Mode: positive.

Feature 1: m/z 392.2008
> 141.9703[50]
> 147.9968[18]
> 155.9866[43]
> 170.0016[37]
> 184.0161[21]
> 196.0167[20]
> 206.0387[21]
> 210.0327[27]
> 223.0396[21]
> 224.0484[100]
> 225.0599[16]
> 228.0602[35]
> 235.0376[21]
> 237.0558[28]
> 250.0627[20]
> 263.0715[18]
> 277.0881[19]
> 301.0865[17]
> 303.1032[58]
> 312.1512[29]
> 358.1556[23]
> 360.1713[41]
Unassigned.

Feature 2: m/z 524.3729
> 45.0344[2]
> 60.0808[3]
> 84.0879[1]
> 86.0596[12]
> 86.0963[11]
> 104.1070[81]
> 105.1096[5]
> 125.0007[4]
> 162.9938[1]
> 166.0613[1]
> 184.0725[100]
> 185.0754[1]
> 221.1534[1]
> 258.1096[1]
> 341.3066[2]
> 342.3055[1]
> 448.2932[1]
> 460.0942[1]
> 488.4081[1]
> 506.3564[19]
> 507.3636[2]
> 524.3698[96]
Lipid: LPC 18:0 (C26H54NO7P, [M+H]+).
Peak formulas, by exact mass: 524.3698 C26H55NO7P+ precursor; 184.0725 C5H15NO4P+; 104.1070 C5H14NO+; 86.0963 C5H12N+; 86.0596 C4H8NO+

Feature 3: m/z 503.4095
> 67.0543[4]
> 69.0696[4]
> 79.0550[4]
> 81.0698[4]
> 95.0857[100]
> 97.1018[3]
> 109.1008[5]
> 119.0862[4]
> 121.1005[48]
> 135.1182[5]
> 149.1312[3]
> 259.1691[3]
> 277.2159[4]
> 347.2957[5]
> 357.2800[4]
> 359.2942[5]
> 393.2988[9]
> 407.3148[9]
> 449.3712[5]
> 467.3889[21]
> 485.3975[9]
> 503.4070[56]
The ion is C32H55O4+. Confidence 0.98.
Peak formulas, by exact mass: 503.4070 C32H55O4+ precursor; 485.3975 C32H53O3+; 467.3889 C32H51O2+; 407.3148 C25H43O4+; 393.2988 C24H41O4+; 359.2942 C24H39O2+; 277.2159 C18H29O2+; 121.1005 C9H13+; 119.0862 C9H11+; 109.1008 C8H13+; 95.0857 C7H11+; 79.0550 C6H7+; 67.0543 C5H7+

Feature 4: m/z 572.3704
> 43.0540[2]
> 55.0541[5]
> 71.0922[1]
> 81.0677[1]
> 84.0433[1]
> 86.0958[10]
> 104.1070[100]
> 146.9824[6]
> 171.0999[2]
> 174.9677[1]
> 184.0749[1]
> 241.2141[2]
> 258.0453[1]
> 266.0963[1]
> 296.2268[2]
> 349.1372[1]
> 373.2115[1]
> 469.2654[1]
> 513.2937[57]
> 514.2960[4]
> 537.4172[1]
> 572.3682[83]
Likely formula C28H56NO7P ([M+Na]+, ion C28H56NNaO7P+). Likely class: Glycerophospholipids. Confidence 0.97.
Peak formulas, by exact mass: 572.3682 C28H56NNaO7P+ precursor; 513.2937 C25H47NaO7P+; 146.9824 C2H5NaO4P+; 104.1070 C5H14NO+; 86.0958 C5H12N+; 55.0541 C4H7+

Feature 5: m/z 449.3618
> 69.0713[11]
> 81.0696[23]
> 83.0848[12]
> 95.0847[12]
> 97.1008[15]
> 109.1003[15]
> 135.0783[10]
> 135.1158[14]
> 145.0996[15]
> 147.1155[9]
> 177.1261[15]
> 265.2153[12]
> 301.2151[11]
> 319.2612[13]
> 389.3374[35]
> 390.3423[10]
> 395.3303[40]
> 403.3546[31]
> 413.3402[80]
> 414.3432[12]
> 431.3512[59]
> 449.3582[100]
Not annotated.

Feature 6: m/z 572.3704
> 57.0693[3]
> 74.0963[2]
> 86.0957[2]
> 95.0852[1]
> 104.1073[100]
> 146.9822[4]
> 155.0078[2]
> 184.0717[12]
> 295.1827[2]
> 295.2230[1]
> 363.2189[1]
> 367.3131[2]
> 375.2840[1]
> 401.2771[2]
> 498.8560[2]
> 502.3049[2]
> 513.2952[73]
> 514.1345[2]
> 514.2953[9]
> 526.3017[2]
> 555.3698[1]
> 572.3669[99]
Likely formula C28H56NO7P ([M+Na]+, ion C28H56NNaO7P+). Likely class: Glycerophospholipids. Confidence 0.95.
Peak formulas, by exact mass: 572.3669 C28H56NNaO7P+ precursor; 513.2952 C25H47NaO7P+; 184.0717 C9H12O4+•; 146.9822 C2H5NaO4P+; 104.1073 C5H14NO+

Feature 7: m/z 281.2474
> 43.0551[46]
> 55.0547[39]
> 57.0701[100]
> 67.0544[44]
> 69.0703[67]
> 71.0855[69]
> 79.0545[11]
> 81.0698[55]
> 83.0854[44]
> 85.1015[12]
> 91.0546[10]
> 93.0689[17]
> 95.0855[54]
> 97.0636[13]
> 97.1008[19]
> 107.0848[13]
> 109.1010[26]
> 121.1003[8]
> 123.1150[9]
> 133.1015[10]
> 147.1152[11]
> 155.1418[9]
The ion is C18H33O2+. Likely class: Fatty Acyls. Confidence 1.00.
Peak formulas, by exact mass: 155.1418 C10H19O+; 133.1015 C10H13+; 121.1003 C9H13+; 109.1010 C8H13+; 107.0848 C8H11+; 97.1008 C7H13+; 97.0636 C6H9O+; 95.0855 C7H11+; 93.0689 C7H9+; 91.0546 C7H7+; 85.1015 C6H13+; 83.0854 C6H11+; 81.0698 C6H9+; 79.0545 C6H7+; 71.0855 C5H11+; 69.0703 C5H9+; 67.0544 C5H7+; 57.0701 C4H9+; 55.0547 C4H7+; 43.0551 C3H7+

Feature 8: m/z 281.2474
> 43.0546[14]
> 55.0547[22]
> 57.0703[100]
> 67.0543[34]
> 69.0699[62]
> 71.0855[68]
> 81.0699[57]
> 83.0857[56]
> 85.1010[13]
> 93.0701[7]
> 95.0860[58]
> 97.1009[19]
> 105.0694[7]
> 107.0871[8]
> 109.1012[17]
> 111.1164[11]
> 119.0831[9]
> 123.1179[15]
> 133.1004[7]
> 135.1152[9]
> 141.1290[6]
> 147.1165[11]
The ion is C18H33O2+. Likely class: Fatty Acyls. Confidence 1.00.
Peak formulas, by exact mass: 147.1165 C11H15+; 133.1004 C10H13+; 111.1164 C8H15+; 109.1012 C8H13+; 105.0694 C8H9+; 97.1009 C7H13+; 95.0860 C7H11+; 93.0701 C7H9+; 85.1010 C6H13+; 83.0857 C6H11+; 81.0699 C6H9+; 71.0855 C5H11+; 69.0699 C5H9+; 67.0543 C5H7+; 57.0703 C4H9+; 55.0547 C4H7+; 43.0546 C3H7+
Possible structures for C18H34O3 [M+H-H2O]+ (probability): 30% 10-Oxooctadecanoic acid, CCCCCCCCC(=O)CCCCCCCCC(=O)O; 3% FA 18:1+1O, CCCCCCCCC1OC1CCCCCCCC(=O)O; 67% not listed

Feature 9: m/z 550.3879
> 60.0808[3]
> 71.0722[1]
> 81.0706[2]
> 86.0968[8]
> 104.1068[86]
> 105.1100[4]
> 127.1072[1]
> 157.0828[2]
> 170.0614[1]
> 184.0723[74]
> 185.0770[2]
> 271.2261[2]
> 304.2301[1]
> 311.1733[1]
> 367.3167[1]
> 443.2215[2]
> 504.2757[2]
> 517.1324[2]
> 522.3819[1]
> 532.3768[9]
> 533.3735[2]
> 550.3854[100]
Fragments are those of a lysophosphatidylcholine. Mass fits LPC 20:1, C28H56NO7P, as [M+H]+.
Peak formulas, by exact mass: 550.3854 C28H57NO7P+ precursor; 532.3768 C28H55NO6P+; 184.0723 C5H15NO4P+; 104.1068 C5H14NO+; 86.0968 C5H12N+

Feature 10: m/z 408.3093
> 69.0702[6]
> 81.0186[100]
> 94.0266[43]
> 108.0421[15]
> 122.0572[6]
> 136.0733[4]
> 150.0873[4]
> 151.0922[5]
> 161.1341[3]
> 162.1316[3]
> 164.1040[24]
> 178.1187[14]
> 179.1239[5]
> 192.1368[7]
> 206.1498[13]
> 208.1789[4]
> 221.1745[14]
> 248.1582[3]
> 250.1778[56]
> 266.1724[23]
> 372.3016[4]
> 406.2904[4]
Unknown.

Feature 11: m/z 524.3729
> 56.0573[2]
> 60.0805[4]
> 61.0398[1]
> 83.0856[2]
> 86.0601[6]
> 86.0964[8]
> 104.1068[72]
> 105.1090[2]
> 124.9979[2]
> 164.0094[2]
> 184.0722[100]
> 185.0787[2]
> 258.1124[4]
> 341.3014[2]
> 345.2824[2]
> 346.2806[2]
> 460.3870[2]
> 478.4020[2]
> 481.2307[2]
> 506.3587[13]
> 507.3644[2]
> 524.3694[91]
Fragments are those of a lysophosphatidylcholine. Mass fits LPC 18:0, C26H54NO7P, as [M+H]+.
Peak formulas, by exact mass: 524.3694 C26H55NO7P+ precursor; 506.3587 C26H53NO6P+; 184.0722 C5H15NO4P+; 104.1068 C5H14NO+; 86.0964 C5H12N+; 86.0601 C4H8NO+; 60.0805 C3H10N+

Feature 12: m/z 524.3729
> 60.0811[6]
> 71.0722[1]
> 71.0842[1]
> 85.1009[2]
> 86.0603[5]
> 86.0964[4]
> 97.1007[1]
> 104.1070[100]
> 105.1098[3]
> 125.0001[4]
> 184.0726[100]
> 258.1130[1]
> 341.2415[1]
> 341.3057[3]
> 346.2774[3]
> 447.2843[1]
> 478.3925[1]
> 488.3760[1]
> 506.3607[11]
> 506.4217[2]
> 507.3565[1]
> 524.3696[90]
Level 3: LPC 18:0 | C26H54NO7P | [M+H]+.
Peak formulas, by exact mass: 524.3696 C26H55NO7P+ precursor; 506.3607 C26H53NO6P+; 184.0726 C5H15NO4P+; 104.1070 C5H14NO+; 86.0964 C5H12N+; 86.0603 C4H8NO+; 60.0811 C3H10N+

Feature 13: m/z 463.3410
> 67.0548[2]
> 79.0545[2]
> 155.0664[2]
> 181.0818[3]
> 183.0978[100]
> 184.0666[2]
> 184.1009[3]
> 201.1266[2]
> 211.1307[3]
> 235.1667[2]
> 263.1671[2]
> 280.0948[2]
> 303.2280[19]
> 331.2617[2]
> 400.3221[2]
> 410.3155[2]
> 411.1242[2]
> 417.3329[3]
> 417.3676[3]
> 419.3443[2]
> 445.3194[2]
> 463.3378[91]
No annotation.

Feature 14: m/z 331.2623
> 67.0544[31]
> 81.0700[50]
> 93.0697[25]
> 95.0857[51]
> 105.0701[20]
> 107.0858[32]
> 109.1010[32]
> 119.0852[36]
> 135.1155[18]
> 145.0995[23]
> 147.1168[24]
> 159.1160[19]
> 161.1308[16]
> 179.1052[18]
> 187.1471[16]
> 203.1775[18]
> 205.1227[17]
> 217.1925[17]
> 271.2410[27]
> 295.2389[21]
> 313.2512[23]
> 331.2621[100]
The ion is C22H35O2+. Confidence 0.99.
Peak formulas, by exact mass: 331.2621 C22H35O2+ precursor; 313.2512 C22H33O+; 271.2410 C20H31+; 205.1227 C13H17O2+; 187.1471 C14H19+; 159.1160 C12H15+; 147.1168 C11H15+; 135.1155 C10H15+; 119.0852 C9H11+; 109.1010 C8H13+; 107.0858 C8H11+; 105.0701 C8H9+; 95.0857 C7H11+; 93.0697 C7H9+; 81.0700 C6H9+; 67.0544 C5H7+

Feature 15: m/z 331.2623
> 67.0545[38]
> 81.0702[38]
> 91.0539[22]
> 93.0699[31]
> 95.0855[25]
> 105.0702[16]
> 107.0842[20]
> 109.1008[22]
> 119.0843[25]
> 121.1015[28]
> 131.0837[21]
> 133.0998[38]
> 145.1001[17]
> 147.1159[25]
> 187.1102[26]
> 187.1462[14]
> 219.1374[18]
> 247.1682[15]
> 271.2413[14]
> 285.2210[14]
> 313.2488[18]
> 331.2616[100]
The ion is C22H35O2+. Likely class: Fatty Acyls. Confidence 1.00.
Peak formulas, by exact mass: 331.2616 C22H35O2+ precursor; 285.2210 C20H29O+; 271.2413 C20H31+; 247.1682 C16H23O2+; 219.1374 C14H19O2+; 147.1159 C11H15+; 145.1001 C11H13+; 121.1015 C9H13+; 119.0843 C9H11+; 109.1008 C8H13+; 105.0702 C8H9+; 95.0855 C7H11+; 93.0699 C7H9+; 91.0539 C7H7+; 81.0702 C6H9+; 67.0545 C5H7+

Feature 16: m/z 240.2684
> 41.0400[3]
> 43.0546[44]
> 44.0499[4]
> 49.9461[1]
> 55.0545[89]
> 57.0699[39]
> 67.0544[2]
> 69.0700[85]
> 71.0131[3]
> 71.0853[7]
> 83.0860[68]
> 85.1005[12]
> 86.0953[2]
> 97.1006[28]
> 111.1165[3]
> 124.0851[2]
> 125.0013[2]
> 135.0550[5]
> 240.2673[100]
The ion is C16H34N+. Confidence 1.00.
Peak formulas, by exact mass: 240.2673 C16H34N+ precursor; 97.1006 C7H13+; 85.1005 C6H13+; 83.0860 C6H11+; 71.0853 C5H11+; 69.0700 C5H9+; 57.0699 C4H9+; 55.0545 C4H7+; 44.0499 C2H6N+; 43.0546 C3H7+

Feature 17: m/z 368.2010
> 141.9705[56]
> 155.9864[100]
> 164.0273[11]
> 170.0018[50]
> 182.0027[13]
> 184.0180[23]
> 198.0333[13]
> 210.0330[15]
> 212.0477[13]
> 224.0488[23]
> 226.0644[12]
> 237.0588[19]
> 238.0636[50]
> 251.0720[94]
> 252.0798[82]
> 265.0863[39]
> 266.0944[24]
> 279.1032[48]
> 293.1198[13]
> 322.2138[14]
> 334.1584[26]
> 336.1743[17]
Not annotated.

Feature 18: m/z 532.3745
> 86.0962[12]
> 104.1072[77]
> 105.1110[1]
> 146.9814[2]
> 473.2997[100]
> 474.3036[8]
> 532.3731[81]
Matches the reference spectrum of LPC O-18:0: C26H56NO6P, ion [M+Na]+. Compound class: ether lysophosphatidylcholine.
Peak formulas, by exact mass: 532.3731 C26H56NNaO6P+ precursor; 473.2997 C23H47NaO6P+; 146.9814 C2H5NaO4P+; 104.1072 C5H14NO+; 86.0962 C5H12N+

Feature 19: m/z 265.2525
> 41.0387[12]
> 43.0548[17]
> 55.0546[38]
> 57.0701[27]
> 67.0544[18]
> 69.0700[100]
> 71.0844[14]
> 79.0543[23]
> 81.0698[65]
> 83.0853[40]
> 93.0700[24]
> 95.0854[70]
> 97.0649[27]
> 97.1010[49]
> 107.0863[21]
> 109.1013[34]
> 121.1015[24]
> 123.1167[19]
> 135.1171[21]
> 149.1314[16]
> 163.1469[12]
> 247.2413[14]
FA 18:1, C18H34O2, [M+H-H2O]+ (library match). Belongs to fatty acid.
Peak formulas, by exact mass: 247.2413 C18H31+; 163.1469 C12H19+; 149.1314 C11H17+; 135.1171 C10H15+; 123.1167 C9H15+; 121.1015 C9H13+; 109.1013 C8H13+; 97.1010 C7H13+; 97.0649 C6H9O+; 95.0854 C7H11+; 93.0700 C7H9+; 83.0853 C6H11+; 81.0698 C6H9+; 79.0543 C6H7+; 71.0844 C5H11+; 69.0700 C5H9+; 67.0544 C5H7+; 57.0701 C4H9+; 55.0546 C4H7+

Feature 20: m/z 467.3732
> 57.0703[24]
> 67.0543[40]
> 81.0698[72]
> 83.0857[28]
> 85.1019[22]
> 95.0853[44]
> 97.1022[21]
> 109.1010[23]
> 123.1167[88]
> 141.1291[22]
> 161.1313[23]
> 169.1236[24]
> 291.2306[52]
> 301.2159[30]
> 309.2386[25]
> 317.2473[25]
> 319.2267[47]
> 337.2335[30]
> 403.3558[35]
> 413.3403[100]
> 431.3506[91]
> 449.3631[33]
The ion is C28H51O5+. Confidence 0.97.
Peak formulas, by exact mass: 449.3631 C28H49O4+; 431.3506 C28H47O3+; 413.3403 C28H45O2+; 403.3558 C27H47O2+; 291.2306 C19H31O2+; 161.1313 C12H17+; 123.1167 C9H15+; 109.1010 C8H13+; 95.0853 C7H11+; 85.1019 C6H13+; 83.0857 C6H11+; 81.0698 C6H9+; 67.0543 C5H7+; 57.0703 C4H9+

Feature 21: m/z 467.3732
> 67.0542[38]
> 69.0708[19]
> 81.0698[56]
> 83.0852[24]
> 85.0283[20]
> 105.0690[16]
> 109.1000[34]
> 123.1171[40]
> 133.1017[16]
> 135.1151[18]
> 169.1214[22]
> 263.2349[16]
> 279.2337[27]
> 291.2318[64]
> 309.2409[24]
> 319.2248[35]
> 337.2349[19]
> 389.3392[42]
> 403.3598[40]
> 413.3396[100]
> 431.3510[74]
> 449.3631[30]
The ion is C28H51O5+. Confidence 0.97.
Peak formulas, by exact mass: 449.3631 C28H49O4+; 431.3510 C28H47O3+; 413.3396 C28H45O2+; 389.3392 C26H45O2+; 309.2409 C19H33O3+; 291.2318 C19H31O2+; 169.1214 C10H17O2+; 133.1017 C10H13+; 123.1171 C9H15+; 109.1000 C8H13+; 105.0690 C8H9+; 85.0283 C4H5O2+; 83.0852 C6H11+; 81.0698 C6H9+; 67.0542 C5H7+

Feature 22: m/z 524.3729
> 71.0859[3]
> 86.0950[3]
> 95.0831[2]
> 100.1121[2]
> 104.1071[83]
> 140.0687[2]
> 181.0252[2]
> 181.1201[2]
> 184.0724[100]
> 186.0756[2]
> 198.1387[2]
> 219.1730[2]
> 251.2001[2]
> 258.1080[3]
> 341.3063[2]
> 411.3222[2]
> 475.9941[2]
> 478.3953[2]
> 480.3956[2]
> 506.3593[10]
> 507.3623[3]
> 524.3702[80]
Fragments are those of a lysophosphatidylcholine. Mass fits LPC 18:0, C26H54NO7P, as [M+H]+.
Peak formulas, by exact mass: 524.3702 C26H55NO7P+ precursor; 506.3593 C26H53NO6P+; 184.0724 C5H15NO4P+; 104.1071 C5H14NO+

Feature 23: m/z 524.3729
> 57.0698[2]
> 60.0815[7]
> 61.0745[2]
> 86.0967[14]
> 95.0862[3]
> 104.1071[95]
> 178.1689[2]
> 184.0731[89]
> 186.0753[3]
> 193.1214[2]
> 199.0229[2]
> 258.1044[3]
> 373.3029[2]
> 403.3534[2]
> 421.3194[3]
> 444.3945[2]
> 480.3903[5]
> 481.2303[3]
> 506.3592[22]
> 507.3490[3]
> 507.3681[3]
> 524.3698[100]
Fragments are those of a lysophosphatidylcholine. Mass fits LPC 18:0, C26H54NO7P, as [M+H]+. Branching and the place of the chain on the backbone are not determined.
Peak formulas, by exact mass: 524.3698 C26H55NO7P+ precursor; 506.3592 C26H53NO6P+; 184.0731 C5H15NO4P+; 104.1071 C5H14NO+; 86.0967 C5H12N+; 60.0815 C3H10N+

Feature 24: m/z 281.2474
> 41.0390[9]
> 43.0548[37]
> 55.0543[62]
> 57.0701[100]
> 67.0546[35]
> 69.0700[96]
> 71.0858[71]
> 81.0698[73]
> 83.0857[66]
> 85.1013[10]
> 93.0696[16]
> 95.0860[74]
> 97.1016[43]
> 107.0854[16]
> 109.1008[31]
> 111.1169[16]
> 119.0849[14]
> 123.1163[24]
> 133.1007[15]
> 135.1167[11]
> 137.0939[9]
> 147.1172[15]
The ion is C18H33O2+. Likely class: Fatty Acyls. Confidence 1.00.
Peak formulas, by exact mass: 147.1172 C11H15+; 135.1167 C10H15+; 133.1007 C10H13+; 123.1163 C9H15+; 119.0849 C9H11+; 111.1169 C8H15+; 109.1008 C8H13+; 107.0854 C8H11+; 97.1016 C7H13+; 95.0860 C7H11+; 93.0696 C7H9+; 85.1013 C6H13+; 83.0857 C6H11+; 81.0698 C6H9+; 71.0858 C5H11+; 69.0700 C5H9+; 67.0546 C5H7+; 57.0701 C4H9+; 55.0543 C4H7+; 43.0548 C3H7+; 41.0390 C3H5+

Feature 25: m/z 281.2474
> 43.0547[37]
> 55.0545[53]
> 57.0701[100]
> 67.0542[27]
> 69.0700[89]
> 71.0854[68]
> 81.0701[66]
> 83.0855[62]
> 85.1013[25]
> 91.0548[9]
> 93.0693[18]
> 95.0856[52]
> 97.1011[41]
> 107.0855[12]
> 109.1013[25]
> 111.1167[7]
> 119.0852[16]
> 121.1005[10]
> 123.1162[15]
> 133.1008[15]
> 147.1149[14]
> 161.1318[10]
The ion is C18H33O2+. Likely class: Fatty Acyls. Confidence 1.00.
Peak formulas, by exact mass: 133.1008 C10H13+; 123.1162 C9H15+; 121.1005 C9H13+; 119.0852 C9H11+; 111.1167 C8H15+; 109.1013 C8H13+; 107.0855 C8H11+; 97.1011 C7H13+; 95.0856 C7H11+; 93.0693 C7H9+; 91.0548 C7H7+; 85.1013 C6H13+; 83.0855 C6H11+; 81.0701 C6H9+; 71.0854 C5H11+; 69.0700 C5H9+; 67.0542 C5H7+; 57.0701 C4H9+; 55.0545 C4H7+; 43.0547 C3H7+

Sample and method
Organism: Homo sapiens
Instrument: 6545 Q-TOF LC/MS
Study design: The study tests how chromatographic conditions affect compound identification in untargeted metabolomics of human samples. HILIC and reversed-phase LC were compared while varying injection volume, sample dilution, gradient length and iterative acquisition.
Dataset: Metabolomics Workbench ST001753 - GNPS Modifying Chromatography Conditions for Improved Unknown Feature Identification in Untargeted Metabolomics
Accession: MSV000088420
